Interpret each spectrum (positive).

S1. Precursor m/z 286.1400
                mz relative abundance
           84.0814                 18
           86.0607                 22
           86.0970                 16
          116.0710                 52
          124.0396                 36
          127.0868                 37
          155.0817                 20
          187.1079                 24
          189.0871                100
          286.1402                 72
C12H20N3O5+; most likely C12H19N3O5 as [M+H]+. No structure assigned. RT 20 s.
Ranked candidates for C12H19N3O5 [M+H]+: Glycyl-prolyl-hydroxyproline, NCC(=O)N1CCCC1C(=O)N1CC(O)CC1C(=O)O, p=0.08 | O=C(NCC(=O)N1CCCC1C(=O)O)C1CC(O)CN1 (in silico), p=0.07 | O=C(NCC(=O)N1CC(O)CC1C(=O)O)C1CCCN1 (in silico), p=0.05 | not listed, p=0.80
Peak formulas, by exact mass: 286.1402 = C12H20N3O5+ precursor | 189.0871 = C7H13N2O4+ (C5H7NO lost) | 187.1079 = C8H15N2O3+ (C4H5NO2 lost) | 155.0817 = C7H11N2O2+ (C5H9NO3 lost) | 127.0868 = C6H11N2O+ (C6H9NO4 lost) | 124.0396 = C6H6NO2+ (C6H14N2O3 lost) | 116.0710 = C5H10NO2+ (C7H10N2O3 lost) | 86.0970 = C5H12N+ | 86.0607 = C4H8NO+ | 84.0814 = C5H10N+

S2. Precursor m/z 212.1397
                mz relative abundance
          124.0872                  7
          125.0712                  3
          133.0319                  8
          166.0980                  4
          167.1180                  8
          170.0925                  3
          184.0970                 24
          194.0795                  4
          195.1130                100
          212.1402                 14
Composition C10H18N3O2+; not identified further. RT 22 s.
Peak formulas, by exact mass: 212.1402 = C10H18N3O2+ precursor | 195.1130 = C10H15N2O2+ (NH3 lost) | 167.1180 = C9H15N2O+ (CH3NO lost) | 124.0872 = C6H10N3+ (C4H8O2 lost)

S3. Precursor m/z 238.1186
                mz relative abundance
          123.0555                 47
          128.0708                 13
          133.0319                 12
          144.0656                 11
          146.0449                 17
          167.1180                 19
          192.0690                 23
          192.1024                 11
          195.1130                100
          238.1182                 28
Composition C11H16N3O3+; not identified further. Another ion of the same compound would help confirm this. RT 22 s.
Peak formulas, by exact mass: 238.1182 = C11H16N3O3+ precursor | 195.1130 = C10H15N2O2+ (HNCO lost) | 167.1180 = C9H15N2O+ (C2HNO2 lost) | 144.0656 = C6H10NO3+ (C5H6N2 lost) | 128.0708 = C6H10NO2+ (C5H6N2O lost) | 123.0555 = C6H7N2O+ (C5H9NO2 lost)

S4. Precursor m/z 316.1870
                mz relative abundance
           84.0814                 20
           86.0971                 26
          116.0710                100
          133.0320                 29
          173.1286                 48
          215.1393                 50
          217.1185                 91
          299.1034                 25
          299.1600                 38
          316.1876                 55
C14H26N3O5+; most likely C14H25N3O5 as [M+H]+. No structure assigned. RT 22 s.
Ranked candidates for C14H25N3O5 [M+H]+: Thr-Val-Pro, CC(C)C(NC(=O)C(N)C(C)O)C(=O)N1CCCC1C(=O)O, p=0.12 | not listed, p=0.88
Peak formulas, by exact mass: 316.1876 = C14H26N3O5+ precursor | 299.1600 = C14H23N2O5+ (NH3 lost) | 217.1185 = C9H17N2O4+ (C5H9NO lost) | 215.1393 = C10H19N2O3+ (C4H7NO2 lost) | 173.1286 = C8H17N2O2+ (C6H9NO3 lost) | 116.0710 = C5H10NO2+ | 86.0971 = C5H12N+ | 84.0814 = C5H10N+

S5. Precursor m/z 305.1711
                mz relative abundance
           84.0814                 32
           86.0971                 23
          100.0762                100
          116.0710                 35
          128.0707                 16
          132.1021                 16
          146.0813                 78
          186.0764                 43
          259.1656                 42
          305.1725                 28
C13H25N2O6+; most likely C13H24N2O6 as [M+H]+. No structure assigned. Likely class: Carboxylic acids and derivatives. RT 24 s.
Ranked candidates for C13H24N2O6 [M+H]+: CCC(C)C(NC(=O)C(NC(C)C(=O)O)C(C)O)C(=O)O (in silico), p=0.05 | CCC(C)C(NC(=O)C(C)NC(C(=O)O)C(C)O)C(=O)O (in silico), p=0.05 | not listed, p=0.90
Peak formulas, by exact mass: 305.1725 = C13H25N2O6+ precursor | 259.1656 = C12H23N2O4+ (CH2O2 lost) | 186.0764 = C8H12NO4+ (C5H13NO2 lost) | 146.0813 = C6H12NO3+ (C7H13NO3 lost) | 132.1021 = C6H14NO2+ (C7H11NO4 lost) | 128.0707 = C6H10NO2+ (C7H15NO4 lost) | 116.0710 = C5H10NO2+ (C8H15NO4 lost) | 100.0762 = C5H10NO+ | 86.0971 = C5H12N+ | 84.0814 = C5H10N+

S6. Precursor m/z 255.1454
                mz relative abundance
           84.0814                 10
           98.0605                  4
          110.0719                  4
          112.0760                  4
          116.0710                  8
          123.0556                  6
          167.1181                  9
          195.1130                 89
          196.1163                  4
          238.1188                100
C11H19N4O3+; most likely C11H18N4O3 as [M+H]+. No structure assigned. RT 24 s.
Ranked candidates for C11H18N4O3 [M+H]+: NC(=O)NCCCC1NC(=O)C2CCCN2C1=O (in silico), p=0.22 | not listed, p=0.78
Peak formulas, by exact mass: 238.1188 = C11H16N3O3+ (NH3 lost) | 195.1130 = C10H15N2O2+ (CH4N2O lost) | 167.1181 = C9H15N2O+ (C2H4N2O2 lost) | 123.0556 = C6H7N2O+ (C5H12N2O2 lost) | 116.0710 = C5H10NO2+ (C6H9N3O lost) | 110.0719 = C5H8N3+ (C6H11NO3 lost) | 98.0605 = C5H8NO+ (C6H11N3O2 lost) | 84.0814 = C5H10N+ (C6H9N3O3 lost)

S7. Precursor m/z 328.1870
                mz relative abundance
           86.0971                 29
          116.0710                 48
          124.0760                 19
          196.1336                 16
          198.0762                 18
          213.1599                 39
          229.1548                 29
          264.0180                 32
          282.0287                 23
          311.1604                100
Formula only (level 4): C15H25N3O5, [M+H]+. RT 28 s.
Peak formulas, by exact mass: 311.1604 = C15H23N2O5+ (NH3 lost) | 229.1548 = C11H21N2O3+ (C4H5NO2 lost) | 213.1599 = C11H21N2O2+ (C4H5NO3 lost) | 198.0762 = C9H12NO4+ (C6H14N2O lost) | 196.1336 = C11H18NO2+ (C4H8N2O3 lost) | 124.0760 = C7H10NO+ | 116.0710 = C5H10NO2+ | 86.0971 = C5H12N+

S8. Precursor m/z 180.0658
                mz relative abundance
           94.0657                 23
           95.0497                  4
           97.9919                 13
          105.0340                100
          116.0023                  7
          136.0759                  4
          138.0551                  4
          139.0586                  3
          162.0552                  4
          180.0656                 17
Composition C9H10NO3+; not identified further. Likely class: Benzene and substituted derivatives. RT 28 s.
Peak formulas, by exact mass: 180.0656 = C9H10NO3+ precursor | 162.0552 = C9H8NO2+ (H2O lost) | 136.0759 = C8H10NO+ (CO2 lost) | 105.0340 = C7H5O+ (C2H5NO2 lost) | 95.0497 = C6H7O+ (C3H3NO2 lost) | 94.0657 = C6H8N+ (C3H2O3 lost)

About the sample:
Species: Mus musculus
Mass spectrometer: Q Exactive
This injection: extract: methanol-water (4:1); time: day 4; diet phase: returned to normal diet; health: healthy; treatment: iron-deficient diet; method: C18 reverse phase, ESI positive, Q Exactive, microflow; material: feces
Dataset: 09182020 Mouse diet study microflow
Accession: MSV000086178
